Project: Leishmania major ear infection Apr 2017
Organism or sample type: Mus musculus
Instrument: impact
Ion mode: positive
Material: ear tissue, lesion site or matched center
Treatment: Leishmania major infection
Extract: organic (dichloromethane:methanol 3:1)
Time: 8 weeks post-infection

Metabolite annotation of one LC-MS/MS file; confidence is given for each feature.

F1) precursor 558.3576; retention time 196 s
79.062; 43 | 81.078; 34 | 83.094; 9 | 86.105; 13 | 91.061; 27 | 93.077; 27 | 95.092; 14 | 104.114; 18 | 105.075; 14 | 107.093; 9 | 119.092; 16 | 121.105; 14 | 172.957; 10 | 184.082; 21 | 190.966; 16 | 228.982; 9 | 246.994; 9 | 417.299; 15 [C26H41O4+ (C3H12NO3P lost)] | 417.339; 100 [C27H45O3+ (C2H8NO4P lost)] | 418.346; 19 [C23H49NO3P+ (C6H4O4 lost)] | 473.198; 8 | 558.360; 10 [C29H53NO7P+ precursor]
Which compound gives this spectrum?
Fragments are those of a lysophosphatidylethanolamine. Mass fits LPE 24:4, C29H52NO7P, as [M+H]+.

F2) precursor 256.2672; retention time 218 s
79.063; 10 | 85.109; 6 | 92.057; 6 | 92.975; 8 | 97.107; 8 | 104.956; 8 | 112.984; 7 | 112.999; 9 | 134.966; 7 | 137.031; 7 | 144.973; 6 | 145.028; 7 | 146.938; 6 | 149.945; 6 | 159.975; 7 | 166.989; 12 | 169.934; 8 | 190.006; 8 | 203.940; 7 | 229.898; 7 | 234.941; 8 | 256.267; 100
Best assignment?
No confident match or formula.

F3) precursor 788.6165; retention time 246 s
81.077; 1 | 83.092; 1 | 86.104; 16 | 87.105; 1 | 93.077; 2 | 95.094; 1 | 98.992; 2 | 104.112; 1 | 125.006; 17 | 184.078; 100 [C12H10NO+] | 185.080; 8 | 186.082; 1 | 603.529; 2 | 605.550; 2 | 788.617; 2 [C44H87NO8P+ precursor]
What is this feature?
Likely formula C44H86NO8P ([M+H]+, ion C44H87NO8P+). Likely class: Glycerophospholipids.

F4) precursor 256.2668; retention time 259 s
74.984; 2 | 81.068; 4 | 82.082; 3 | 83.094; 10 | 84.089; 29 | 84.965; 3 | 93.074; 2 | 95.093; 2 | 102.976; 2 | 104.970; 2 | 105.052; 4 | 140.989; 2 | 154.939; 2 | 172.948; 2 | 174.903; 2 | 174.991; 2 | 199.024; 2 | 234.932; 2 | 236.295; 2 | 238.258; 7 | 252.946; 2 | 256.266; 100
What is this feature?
Unknown.

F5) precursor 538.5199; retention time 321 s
79.061; 3 | 81.078; 5 | 82.072; 19 | 83.076; 2 | 83.089; 2 | 93.076; 4 | 95.081; 2 | 96.089; 8 | 109.107; 3 | 252.270; 8 [C17H34N+] | 253.272; 3 | 256.269; 2 | 264.272; 100 [C18H34N+] | 265.276; 23 | 266.276; 3 | 270.321; 2 | 282.283; 14 [C18H36NO+] | 283.285; 2 | 502.489; 2 | 520.515; 7 [C34H66NO2+ (H2O lost)] | 521.505; 2 | 536.616; 8
Annotation?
Cer 18:1;O2/16:0, C34H67NO3, [M+H]+; ceramide by its class-specific fragments.

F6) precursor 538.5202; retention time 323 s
79.063; 7 | 81.066; 4 | 82.072; 22 | 84.092; 2 | 86.066; 2 | 93.077; 3 | 95.091; 2 | 96.089; 5 | 97.093; 2 | 109.106; 4 | 252.272; 14 [C17H34N+] | 253.277; 4 | 256.269; 2 | 264.272; 100 [C18H34N+] | 265.274; 16 | 266.279; 4 | 282.282; 16 [C18H36NO+] | 283.282; 3 | 502.497; 3 | 520.513; 9 [C34H66NO2+ (H2O lost)] | 521.518; 2 | 536.615; 4
Which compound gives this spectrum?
ceramide; Cer 18:1;O2/16:0; C34H67NO3; [M+H]+. Double-bond positions are not determined.

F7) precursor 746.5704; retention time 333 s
79.062; 4 | 81.078; 5 | 83.094; 2 | 86.104; 24 | 87.107; 1 | 91.061; 3 | 93.076; 4 | 95.092; 3 | 98.992; 1 | 104.114; 3 | 105.076; 2 | 109.107; 1 | 119.091; 2 | 120.973; 2 | 125.006; 18 | 131.091; 1 | 146.987; 1 | 184.078; 100 [C12H10NO+] | 185.081; 7 | 361.276; 3 | 602.520; 1 | 746.580; 1 [C41H81NO8P+ precursor]
Best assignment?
Likely formula C41H80NO8P ([M+H]+, ion C41H81NO8P+).

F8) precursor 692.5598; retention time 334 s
86.104; 20 | 87.106; 2 | 104.114; 3 | 125.006; 21 | 184.078; 100 [C12H10NO+] | 185.082; 6 | 186.083; 2 | 264.271; 1
What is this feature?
Lipid PC O-30:0 (C38H78NO7P, [M+H]+); chains and positions are not fixed.

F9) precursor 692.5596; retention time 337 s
86.103; 24 | 87.108; 2 | 104.112; 2 | 125.006; 20 | 184.078; 100 [C12H10NO+] | 185.080; 7 | 692.551; 1
Annotation?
Lipid PC O-30:0 (C38H78NO7P, [M+H]+); chains and positions are not fixed.

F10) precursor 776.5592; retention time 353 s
79.062; 4 | 81.077; 6 | 83.094; 2 | 86.104; 35 | 87.107; 3 | 91.061; 2 | 93.077; 4 | 95.093; 5 | 97.071; 1 | 104.115; 1 | 105.076; 1 | 109.108; 2 | 120.973; 2 | 121.107; 2 | 125.006; 16 | 146.987; 8 | 184.078; 100 [C12H10NO+] | 185.081; 14 | 186.083; 6 | 385.276; 3 | 389.307; 2 | 723.489; 2
Identity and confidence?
Ion formula probably C45H79NO7P+.

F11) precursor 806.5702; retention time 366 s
81.078; 3 | 83.093; 2 | 85.108; 1 | 86.104; 29 | 93.076; 2 | 95.093; 2 | 97.108; 1 | 104.115; 2 | 109.108; 1 | 123.122; 1 | 125.005; 14 | 146.987; 11 | 184.078; 100 [C12H10NO+] | 185.082; 4 | 264.271; 2 | 603.541; 1 | 625.514; 3 | 626.527; 1 | 749.506; 3 | 750.516; 2
What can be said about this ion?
Lipid PC 38:6 (C46H80NO8P, [M+H]+); chains and positions are not fixed.

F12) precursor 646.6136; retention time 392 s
79.063; 5 | 81.076; 6 | 82.074; 15 | 83.075; 2 | 83.092; 2 | 91.065; 2 | 93.077; 4 | 95.093; 5 | 96.088; 6 | 97.109; 3 | 105.075; 1 | 109.109; 3 | 110.103; 2 | 121.107; 3 | 252.269; 8 [C17H34N+] | 253.278; 2 | 262.258; 12 | 264.272; 100 [C18H34N+] | 265.275; 27 | 280.264; 2 | 282.281; 12 [C18H36NO+] | 643.562; 1
Which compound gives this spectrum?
[M+H]+ of Cer 18:1;O2/24:2, C42H79NO3 (rule-based lipid annotation). Double-bond positions are not determined.

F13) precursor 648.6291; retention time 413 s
79.061; 5 | 81.077; 5 | 82.073; 19 | 83.094; 3 | 93.078; 5 | 95.093; 4 | 96.088; 6 | 105.050; 2 | 107.091; 3 | 109.109; 2 | 250.257; 5 | 252.272; 7 [C17H34N+] | 253.273; 3 | 262.254; 3 | 264.272; 100 [C18H34N+] | 265.277; 20 | 266.279; 4 | 282.280; 12 [C18H36NO+] | 630.618; 2 | 645.597; 4 | 646.603; 2 | 648.637; 2 [C42H82NO3+ precursor]
Annotation?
Fragments are those of a ceramide. Mass fits Cer 18:1;O2/24:1, C42H81NO3, as [M+H]+. Double-bond positions are not determined.

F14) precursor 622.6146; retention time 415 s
79.061; 5 | 81.078; 5 | 82.072; 15 | 83.073; 2 | 83.094; 2 | 95.092; 5 | 96.089; 7 | 109.105; 2 | 110.100; 2 | 125.008; 2 | 224.239; 2 | 236.242; 21 | 237.246; 6 | 250.257; 7 | 252.269; 7 [C17H34N+] | 262.258; 2 | 264.271; 100 [C18H34N+] | 265.275; 14 | 282.281; 14 [C18H36NO+] | 604.602; 3 | 605.607; 2 | 619.376; 2
Best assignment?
Head-group and chain ions give ceramide: Cer 18:1;O2/22:0, C40H79NO3, [M+H]+. Double-bond positions are not determined.

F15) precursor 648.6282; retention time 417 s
79.062; 6 | 81.077; 5 | 82.073; 16 | 83.092; 3 | 93.077; 4 | 95.092; 5 | 96.088; 4 | 97.109; 2 | 107.094; 2 | 109.109; 1 | 110.105; 2 | 250.256; 2 | 252.271; 9 [C17H34N+] | 253.277; 1 | 262.256; 3 | 263.263; 2 | 264.271; 100 [C18H34N+] | 265.276; 23 | 266.283; 3 | 282.282; 11 [C18H36NO+] | 283.283; 3 | 645.594; 2
What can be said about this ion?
Lipid: Cer 18:1;O2/24:1 (C42H81NO3, [M+H]+). Double-bond positions are not determined.

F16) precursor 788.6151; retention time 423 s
86.104; 25 | 87.107; 2 | 104.114; 1 | 120.972; 2 | 125.006; 18 | 146.986; 3 | 184.078; 100 [C12H10NO+] | 185.080; 5 | 786.603; 1
Best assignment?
Likely formula C44H86NO8P ([M+H]+, ion C44H87NO8P+).

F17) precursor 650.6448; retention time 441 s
79.061; 7 | 81.077; 7 | 82.073; 28 | 83.092; 4 | 91.061; 2 | 93.078; 3 | 95.093; 6 | 96.086; 9 | 109.110; 2 | 110.104; 2 | 236.240; 6 [C16H30N+] | 250.258; 4 | 252.272; 6 | 262.257; 4 | 264.272; 100 [C18H34N+] | 265.276; 21 | 282.279; 9 [C18H36NO+] | 283.282; 3 | 302.316; 2 | 630.617; 3 | 632.639; 3 | 647.436; 2
Identity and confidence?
Lipid: Cer 18:1;O2/24:0 (C42H83NO3, [M+H]+). Double-bond positions are not determined.

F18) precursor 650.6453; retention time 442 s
79.061; 8 | 81.078; 6 | 82.072; 28 | 93.078; 5 | 95.091; 2 | 96.087; 8 | 97.092; 2 | 107.093; 3 | 109.109; 2 | 110.104; 2 | 236.240; 5 [C16H30N+] | 250.257; 5 | 252.273; 9 | 262.255; 3 | 264.272; 100 [C18H34N+] | 265.275; 21 | 266.283; 3 | 282.281; 12 [C18H36NO+] | 284.307; 2 | 632.636; 8 [C42H82NO2+ (H2O lost)] | 633.629; 3 | 650.648; 2 [C42H84NO3+ precursor]
Which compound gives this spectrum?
ceramide; Cer 18:1;O2/24:0; C42H83NO3; [M+H]+. Double-bond positions are not determined.

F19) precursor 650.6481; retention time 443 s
79.062; 5 | 81.064; 3 | 81.078; 4 | 82.073; 23 | 83.074; 2 | 83.093; 5 | 93.076; 3 | 95.081; 3 | 95.093; 7 | 96.089; 9 | 107.093; 3 | 121.108; 3 | 236.243; 8 | 250.255; 4 [C17H32N+] | 252.271; 7 [C17H34N+] | 262.259; 4 | 264.272; 100 [C18H34N+] | 265.277; 17 | 282.283; 14 | 284.303; 2 | 632.637; 5 [C42H82NO2+ (H2O lost)] | 633.632; 3
Identity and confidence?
Head-group and chain ions give ceramide: Cer 18:1;O2/24:0, C42H83NO3, [M+H]+. Double-bond positions are not determined.

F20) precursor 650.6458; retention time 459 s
79.062; 7 | 81.077; 8 | 82.073; 30 | 83.094; 3 | 93.076; 6 | 95.093; 8 | 96.088; 10 | 107.091; 4 | 109.108; 3 | 224.241; 2 | 236.241; 15 | 237.247; 3 | 250.256; 5 [C17H32N+] | 252.273; 7 | 264.272; 100 [C18H34N+] | 265.275; 20 | 266.281; 3 | 282.281; 14 [C18H36NO+] | 283.283; 2 | 614.622; 2 | 632.638; 7 [C42H82NO2+ (H2O lost)] | 633.635; 2
Best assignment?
[M+H]+ of Cer 18:1;O2/24:0, C42H83NO3 (rule-based lipid annotation). Double-bond positions are not determined.

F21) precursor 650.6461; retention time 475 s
77.049; 3 | 79.062; 3 | 81.063; 3 | 81.076; 3 | 82.073; 17 | 83.080; 3 | 83.094; 3 | 93.077; 5 | 95.093; 3 | 96.093; 3 | 236.239; 10 [C16H30N+] | 237.244; 4 | 238.256; 4 | 250.259; 8 | 252.272; 12 | 255.256; 3 | 264.272; 100 [C18H34N+] | 265.273; 25 | 266.277; 5 | 282.283; 13 [C18H36NO+] | 288.300; 3 | 368.393; 3
Which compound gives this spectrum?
Head-group and chain ions give ceramide: Cer 18:1;O2/24:0, C42H83NO3, [M+H]+. Double-bond positions are not determined.

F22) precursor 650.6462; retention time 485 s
79.061; 12 | 81.078; 8 | 82.073; 20 | 83.078; 3 | 83.093; 6 | 95.094; 8 | 96.086; 6 | 109.109; 5 | 236.239; 6 [C16H30N+] | 237.238; 3 | 250.256; 5 [C17H32N+] | 251.260; 4 | 254.252; 2 | 264.272; 100 [C18H34N+] | 265.275; 21 | 266.282; 4 | 282.282; 12 [C18H36NO+] | 282.323; 3 | 616.635; 3 | 632.636; 3 | 633.640; 3 | 634.647; 5
Best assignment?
ceramide; Cer 18:1;O2/24:0; C42H83NO3; [M+H]+.

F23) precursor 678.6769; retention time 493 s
79.063; 2 | 82.073; 19 | 83.074; 2 | 83.094; 3 | 85.112; 2 | 87.050; 3 | 93.077; 3 | 95.091; 5 | 96.088; 7 | 105.050; 2 | 121.107; 3 | 250.254; 8 [C17H32N+] | 252.270; 12 [C17H34N+] | 264.272; 100 | 265.275; 20 | 269.275; 2 | 282.281; 15 [C18H36NO+] | 283.282; 6 | 495.262; 2 | 607.388; 2 | 660.682; 3 | 675.641; 3
Best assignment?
Level 3: Cer 18:1;O2/26:0 | C44H87NO3 | [M+H]+.

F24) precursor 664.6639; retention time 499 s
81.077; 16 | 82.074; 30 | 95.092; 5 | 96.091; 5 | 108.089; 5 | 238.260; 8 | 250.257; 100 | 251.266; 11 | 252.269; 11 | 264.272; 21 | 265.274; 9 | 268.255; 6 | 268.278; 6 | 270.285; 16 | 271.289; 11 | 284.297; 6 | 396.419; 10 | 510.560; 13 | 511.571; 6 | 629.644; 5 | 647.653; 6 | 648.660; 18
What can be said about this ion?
Unassigned.

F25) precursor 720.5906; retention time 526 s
86.103; 18 | 104.113; 3 | 125.006; 17 | 184.078; 100 [C12H10NO+] | 185.082; 5 | 264.271; 1 | 718.821; 3 | 720.583; 3
Annotation?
Lipid PC O-32:0 (C40H82NO7P, [M+H]+); chains and positions are not fixed.
